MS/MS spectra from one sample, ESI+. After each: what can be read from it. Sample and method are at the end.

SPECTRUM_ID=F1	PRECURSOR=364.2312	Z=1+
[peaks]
(189.1123 100) "C9H17O4+"
(125.0961 63) "C8H13O+"
(329.1959 45) "C17H29O6+"
(283.1899 42) "C16H27O4+"
(97.1014 39) "C7H13+"
(72.0812 33)
(171.1017 30) "C9H15O3+"
(95.0857 28) "C7H11+"
(107.0854 18) "C8H11+"
(57.0704 17) "C4H9+"
(81.0700 16) "C6H9+"
(83.0860 16) "C6H11+"
(67.0547 15) "C5H7+"
(346.2727 15)
(70.0656 14)
(123.0805 13) "C8H11O+"
(69.0703 13) "C5H9+"
(121.1012 12)
(141.0910 12) "C8H13O2+"
(149.0962 12) "C10H13O+"
(135.0804 12) "C9H11O+"
(71.0859 12) "C5H11+"
-> The ion is C17H34NO7+. Estimated probability 0.99. Retention time: 251 s.

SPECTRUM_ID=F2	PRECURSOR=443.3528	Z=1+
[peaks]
(149.0964 100) "C10H13O+"
(95.0857 60) "C7H11+"
(109.1014 51) "C8H13+"
(133.1015 46)
(189.1641 42) "C14H21+"
(81.0702 38) "C6H9+"
(121.1014 37)
(107.0859 35) "C8H11+"
(147.1169 33) "C11H15+"
(119.0856 32) "C9H11+"
(175.1484 32) "C13H19+"
(173.1328 30) "C13H17+"
(177.1642 29) "C13H21+"
(93.0701 29) "C7H9+"
(159.1172 29) "C12H15+"
(161.1327 28) "C12H17+"
(187.1486 28) "C14H19+"
(149.1328 27) "C11H17+"
(135.1171 26) "C10H15+"
(105.0700 26) "C8H9+"
(201.1633 25) "C15H21+"
(131.0861 25) "C10H11+"
-> The ion is C29H47O3+. Estimated probability 0.99. Retention time: 275 s.

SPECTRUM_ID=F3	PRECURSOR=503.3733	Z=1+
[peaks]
(503.3707 100) "C29H52NaO5+ precursor"
(485.3609 14) "C29H50NaO4+"
(95.0857 10) "C7H11+"
(81.0701 7) "C6H9+"
(109.1013 6) "C8H13+"
(121.1012 6)
(97.1013 5) "C7H13+"
(119.0858 5) "C9H11+"
(125.0963 5) "C8H13O+"
(277.2155 5)
(71.0858 5) "C5H11+"
(293.2107 5)
(107.0858 5) "C8H11+"
(83.0859 5) "C6H11+"
(93.0701 5) "C7H9+"
(486.3668 5)
(279.1957 5) "C17H27O3+"
(67.0548 5) "C5H7+"
(133.1013 4)
(135.1172 4) "C10H15+"
(99.0806 4) "C6H11O+"
(155.1069 4) "C9H15O2+"
-> The ion is C29H52NaO5+. Estimated probability 0.93. Retention time: 302 s.

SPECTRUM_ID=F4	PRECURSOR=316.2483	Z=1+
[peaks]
(76.0396 100) "C2H6NO2+"
(149.0599 62)
(81.0701 27) "C6H9+"
(95.0856 23) "C7H11+"
(121.1012 19)
(298.2375 19) "C17H32NO3+"
(109.1013 19) "C8H13+"
(69.0703 18) "C5H9+"
(97.1012 17) "C7H13+"
(83.0857 16) "C6H11+"
(135.1170 15) "C10H15+"
(57.0704 14) "C4H9+"
(67.0547 14) "C5H7+"
(283.1555 12)
(107.0855 12) "C8H11+"
(93.0701 12) "C7H9+"
(279.2322 11)
(105.0337 11)
(123.1169 11) "C9H15+"
(205.1952 9) "C15H25+"
(71.0859 9) "C5H11+"
(150.0635 9)
-> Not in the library, but it fragments like 3-hydroxyhexadecanoyl glycine (CCCCCCCCCCCCCC(O)CC(=O)NCC(=O)O) offset by -14.0157 = -CH2. Ion C17H34NO4+, neutral C17H33NO4. The formula is firmer than the structure. Retention time: 307 s.

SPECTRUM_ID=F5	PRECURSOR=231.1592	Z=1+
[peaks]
(167.1432 100) "C11H19O+"
(149.1327 92) "C11H17+"
(185.1537 42) "C11H21O2+"
(83.0857 22) "C6H11+"
(69.0703 19) "C5H9+"
(93.0700 16) "C7H9+"
(121.1014 15)
(168.1466 15)
(107.0856 14) "C8H11+"
(150.1360 14)
(97.0649 13) "C6H9O+"
(111.0806 13) "C7H11O+"
(81.0701 12) "C6H9+"
(109.1014 12) "C8H13+"
(95.0857 10) "C7H11+"
(97.1014 8) "C7H13+"
(55.0548 8) "C4H7+"
(71.0859 7) "C5H11+"
(57.0704 7) "C4H9+"
(86.0967 6)
(177.1635 5)
(186.1576 5)
-> C12H23O4+; most likely C12H22O4 as [M+H]+. No structure assigned. Likely class: Fatty Acyls. Estimated probability 1.00. Retention time: 230 s.
Possible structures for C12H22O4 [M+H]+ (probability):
- Dodecanedioic acid, O=C(O)CCCCCCCCCCC(=O)O (0.40)
- something else (0.60)

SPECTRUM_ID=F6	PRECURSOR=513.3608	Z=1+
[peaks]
(513.3593 100) "C32H49O5+ precursor"
(95.0856 16) "C7H11+"
(81.0701 16) "C6H9+"
(109.1013 14) "C8H13+"
(107.0857 12) "C8H11+"
(119.0857 10) "C9H11+"
(277.2170 10) "C18H29O2+"
(161.1333 9) "C12H17+"
(99.0805 9) "C6H11O+"
(121.1019 9)
(135.1177 8) "C10H15+"
(133.1018 8)
(67.0550 8) "C5H7+"
(187.1495 8) "C14H19+"
(93.0706 8) "C7H9+"
(159.1182 8)
(149.0973 8) "C10H13O+"
(201.1657 8)
(147.1174 7) "C11H15+"
(175.1500 7)
(97.1018 7) "C7H13+"
(149.1336 7) "C11H17+"
-> The ion is C32H49O5+. Likely class: Prenol lipids. Estimated probability 1.00. Retention time: 264 s.

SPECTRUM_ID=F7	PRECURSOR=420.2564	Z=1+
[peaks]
(215.1282 100) "C11H19O4+"
(123.0554 93)
(151.1120 81) "C10H15O+"
(133.1013 76)
(169.1224 38) "C10H17O2+"
(109.1013 38) "C8H13+"
(189.1124 30) "C9H17O4+"
(107.0856 22) "C8H11+"
(197.1171 20) "C11H17O3+"
(125.0963 17) "C8H13O+"
(81.0702 14) "C6H9+"
(179.1067 13) "C11H15O2+"
(216.1310 12)
(67.0546 11) "C5H7+"
(95.0856 10) "C7H11+"
(71.0859 10) "C5H11+"
(91.0544 9) "C7H7+"
(97.1015 9) "C7H13+"
(69.0703 8) "C5H9+"
(123.1174 8) "C9H15+"
(93.0699 8) "C7H9+"
(152.1152 8)
-> C20H38NO8+; most likely C20H34O8 as [M+NH4]+. No structure assigned. Estimated probability 0.92. Retention time: 246 s.

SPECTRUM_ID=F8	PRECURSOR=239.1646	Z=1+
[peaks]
(193.1588 100) "C13H21O+"
(221.1537 98) "C14H21O2+"
(239.1641 61) "C14H23O3+ precursor"
(89.0599 42)
(97.0649 40) "C6H9O+"
(119.0857 40) "C9H11+"
(95.0856 32) "C7H11+"
(175.1483 29) "C13H19+"
(113.0598 29) "C6H9O2+"
(112.0940 27)
(123.0805 27) "C8H11O+"
(81.0701 23) "C6H9+"
(69.0701 22) "C5H9+"
(109.1013 22) "C8H13+"
(161.1326 21) "C12H17+"
(105.0701 21) "C8H9+"
(133.1012 21)
(203.1429 18) "C14H19O+"
(67.0546 18) "C5H7+"
(79.0545 17) "C6H7+"
(137.0960 17) "C9H13O+"
(221.1205 17)
-> Precursor ion composition C14H23O3+; no structure assigned. Retention time: 192 s.

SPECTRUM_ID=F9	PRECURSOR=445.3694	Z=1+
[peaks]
(149.0964 100) "C10H13O+"
(219.1749 19) "C15H23O+"
(95.0857 18) "C7H11+"
(109.1013 16) "C8H13+"
(427.3587 14) "C29H47O2+"
(201.1639 12) "C15H21+"
(119.0857 12) "C9H11+"
(150.0997 11)
(121.1013 11)
(409.3473 11) "C29H45O+"
(81.0702 10) "C6H9+"
(107.0857 10) "C8H11+"
(175.1485 10) "C13H19+"
(161.1327 9) "C12H17+"
(149.1327 8) "C11H17+"
(133.1013 8)
(159.1171 8) "C12H15+"
(189.1639 8) "C14H21+"
(177.1640 8) "C13H21+"
(135.1170 8) "C10H15+"
(233.1898 8) "C16H25O+"
(193.1591 7) "C13H21O+"
-> The ion is C29H49O3+. This ion alone may not settle the call. Estimated probability 0.96. Retention time: 301 s.

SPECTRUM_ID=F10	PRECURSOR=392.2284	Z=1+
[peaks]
(189.1123 100) "C9H17O4+"
(175.0967 96) "C8H15O4+"
(149.0236 95) "C8H5O3+"
(173.1175 69) "C9H17O3+"
(155.1067 39) "C9H15O2+"
(83.0858 35) "C6H11+"
(159.1017 34) "C8H15O3+"
(125.0962 31) "C8H13O+"
(109.1014 30) "C8H13+"
(157.0863 26) "C8H13O3+"
(141.0911 24) "C8H13O2+"
(95.0857 24) "C7H11+"
(171.1018 24) "C9H15O3+"
(355.2636 22)
(111.0806 21) "C7H11O+"
(97.1013 18) "C7H13+"
(71.0859 16) "C5H11+"
(67.0546 12) "C5H7+"
(81.0702 12) "C6H9+"
(57.0704 12) "C4H9+"
(107.0857 12) "C8H11+"
(153.0912 11) "C9H13O2+"
-> C18H34NO8+; most likely C18H30O8 as [M+NH4]+. No structure assigned. Estimated probability 0.94. Retention time: 228 s.
Possible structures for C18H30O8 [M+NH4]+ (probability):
- O=C(O)CCCCCCCC(=O)OCOC(=O)CCCCCCC(=O)O (in silico) (0.22)
- 9-(8-carboxyoctanoylperoxy)-9-oxononanoic acid, O=C(O)CCCCCCCC(=O)OOC(=O)CCCCCCCC(=O)O (0.06)
- something else (0.72)

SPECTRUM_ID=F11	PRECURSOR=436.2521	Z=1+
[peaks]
(189.1122 100) "C9H17O4+"
(185.1174 68) "C10H17O3+"
(125.0963 60) "C8H13O+"
(401.2172 38) "C20H33O8+"
(97.1014 33) "C7H13+"
(213.1123 33) "C11H17O4+"
(167.1069 22) "C10H15O2+"
(355.2132 21) "C19H31O6+"
(121.1013 21)
(171.1019 21) "C9H15O3+"
(107.0857 20) "C8H11+"
(149.0962 20) "C10H13O+"
(195.1017 14) "C11H15O3+"
(383.2044 13) "C20H31O7+"
(177.0911 12) "C11H13O2+"
(81.0702 12) "C6H9+"
(95.0856 12) "C7H11+"
(67.0546 11) "C5H7+"
(83.0858 11) "C6H11+"
(135.0807 10) "C9H11O+"
(139.1119 10) "C9H15O+"
(402.2223 9)
-> C20H38NO9+; most likely C20H34O9 as [M+NH4]+. No structure assigned. Estimated probability 0.95. Retention time: 220 s.

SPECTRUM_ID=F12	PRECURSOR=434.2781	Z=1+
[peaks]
(245.1385 100) "C12H21O5+"
(138.0552 55)
(227.1281 41) "C12H19O4+"
(229.1436 20) "C12H21O4+"
(121.1013 15)
(163.1119 13) "C11H15O+"
(209.1178 12) "C12H17O3+"
(246.1418 12)
(139.1122 10) "C9H15O+"
(81.0701 9) "C6H9+"
(95.0856 9) "C7H11+"
(135.1168 9) "C10H15+"
(381.2290 9) "C21H33O6+"
(228.1314 8)
(147.1171 7) "C11H15+"
(109.1015 7) "C8H13+"
(107.0857 6) "C8H11+"
(119.0856 6) "C9H11+"
(125.0961 6) "C8H13O+"
(93.0700 6) "C7H9+"
(181.1227 5) "C11H17O2+"
(67.0548 5) "C5H7+"
-> The ion is C21H40NO8+. Estimated probability 0.91. Retention time: 253 s.

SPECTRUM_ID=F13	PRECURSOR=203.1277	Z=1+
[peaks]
(139.1118 100) "C9H15O+"
(121.1013 72)
(203.1277 47) "C10H19O4+ precursor"
(81.0701 35) "C6H9+"
(69.0703 31) "C5H9+"
(93.0700 21) "C7H9+"
(97.1013 21) "C7H13+"
(97.0649 15) "C6H9O+"
(111.1170 13) "C8H15+"
(95.0856 13) "C7H11+"
(140.1150 11)
(67.0546 10) "C5H7+"
(149.0962 9) "C10H13O+"
(83.0493 9) "C5H7O+"
(122.1046 8)
(79.0545 7) "C6H7+"
(107.0856 7) "C8H11+"
(185.1175 7)
(57.0704 6)
(171.0332 6)
(131.0858 6) "C10H11+"
(189.0448 6)
-> [M+H]+, C10H18O4, O=C(O)CCCCCCCCC(=O)O, Sebacic acid [level 2]. Belongs to Fatty Acyls. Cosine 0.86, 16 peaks. Retention time: 192 s.

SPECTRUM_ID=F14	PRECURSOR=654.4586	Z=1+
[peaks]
(457.3677 100) "C30H49O3+"
(95.0855 57) "C7H11+"
(439.3588 54)
(189.1638 35) "C14H21+"
(135.1170 35) "C10H15+"
(121.1014 33)
(109.1013 33) "C8H13+"
(458.3736 30)
(421.3462 27)
(177.1639 26) "C13H21+"
(107.0857 25) "C8H11+"
(149.1326 24) "C11H17+"
(111.0805 23) "C7H11O+"
(81.0703 20) "C6H9+"
(207.1735 19) "C14H23O+"
(140.0682 17)
(201.1646 13) "C15H21+"
(203.1801 12) "C15H23+"
(119.0857 12) "C9H11+"
(233.1902 11) "C16H25O+"
(151.1120 11) "C10H15O+"
(147.1168 11) "C11H15+"
-> C36H64NO9+; most likely C36H60O9 as [M+NH4]+. No structure assigned. Estimated probability 0.94. Retention time: 248 s.

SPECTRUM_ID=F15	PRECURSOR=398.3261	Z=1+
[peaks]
(398.3271 100) "C23H44NO4+ precursor"
(102.0916 15) "C5H12NO+"
(81.0702 8) "C6H9+"
(95.0857 8) "C7H11+"
(363.2179 7)
(109.1016 7) "C8H13+"
(67.0548 7) "C5H7+"
(70.0656 6) "C4H8N+"
(69.0703 6) "C5H9+"
(93.0701 6) "C7H9+"
(86.0967 6) "C5H12N+"
(86.0603 6) "C4H8NO+"
(379.3354 5)
(133.1016 5)
(135.1171 5) "C10H15+"
(107.0856 5) "C8H11+"
(345.2078 5)
(71.0859 4) "C5H11+"
(121.1015 4)
(74.0606 4) "C3H8NO+"
(83.0858 4) "C6H11+"
(79.0544 4) "C6H7+"
-> The ion is C23H44NO4+. Estimated probability 0.97. Retention time: 254 s.

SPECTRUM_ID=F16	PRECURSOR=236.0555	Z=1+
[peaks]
(218.0451 100) "C11H8NO4+"
(236.0555 51) "C11H10NO5+ precursor"
(192.0656 40) "C10H10NO3+"
(219.0486 15)
(120.0445 6) "C7H6NO+"
(193.0690 5)
(146.0601 4) "C9H8NO+"
(95.0857 3)
(81.0701 3)
(148.0396 3)
(69.0701 2)
(190.0496 2)
(177.1269 2)
(162.0548 2)
(132.0443 2)
(67.0545 2)
(109.1010 2)
(121.1010 2)
(79.0541 2)
(107.0851 2)
(93.0696 2)
(179.1066 2)
-> C11H10NO5+; most likely C11H9NO5 as [M+H]+. No structure assigned. Estimated probability 0.84. Retention time: 195 s.

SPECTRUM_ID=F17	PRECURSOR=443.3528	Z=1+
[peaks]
(149.0963 100) "C10H13O+"
(177.1640 21) "C13H21+"
(95.0856 19) "C7H11+"
(443.3527 15) "C29H47O3+ precursor"
(109.1013 14) "C8H13+"
(133.1013 14)
(121.1013 12)
(150.0997 12)
(107.0856 12) "C8H11+"
(189.1640 12) "C14H21+"
(81.0701 11) "C6H9+"
(119.0857 10) "C9H11+"
(147.1171 9) "C11H15+"
(135.1169 9) "C10H15+"
(97.0650 9) "C6H9O+"
(175.1483 9) "C13H19+"
(149.1327 9) "C11H17+"
(161.1328 8) "C12H17+"
(425.3436 8) "C29H45O2+"
(93.0700 8) "C7H9+"
(145.1013 8) "C11H13+"
(123.1168 8) "C9H15+"
-> C29H47O3+; most likely C29H46O3 as [M+H]+. No structure assigned. Estimated probability 0.80. Retention time: 309 s.

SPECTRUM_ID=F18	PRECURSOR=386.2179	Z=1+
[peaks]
(333.1698 100) "C19H25O5+"
(351.1806 69) "C19H27O6+"
(315.1588 58) "C19H23O4+"
(235.0966 36)
(151.1119 32) "C10H15O+"
(253.1070 30) "C13H17O5+"
(303.1595 28) "C18H23O4+"
(179.1066 26) "C11H15O2+"
(81.0701 24) "C6H9+"
(95.0856 23) "C7H11+"
(121.1013 23)
(165.0548 23) "C9H9O3+"
(137.0598 23) "C8H9O2+"
(273.1485 23) "C17H21O3+"
(93.0699 22) "C7H9+"
(334.1724 22)
(107.0856 22) "C8H11+"
(193.0859 21) "C11H13O3+"
(109.1013 20) "C8H13+"
(83.0858 20) "C6H11+"
(125.0961 20) "C8H13O+"
(287.1643 20) "C18H23O3+"
-> C19H32NO7+; most likely C19H28O7 as [M+NH4]+. No structure assigned. Estimated probability 0.98. Retention time: 205 s.

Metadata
Sample origin: Mus musculus
Acquired on: Q Exactive
Run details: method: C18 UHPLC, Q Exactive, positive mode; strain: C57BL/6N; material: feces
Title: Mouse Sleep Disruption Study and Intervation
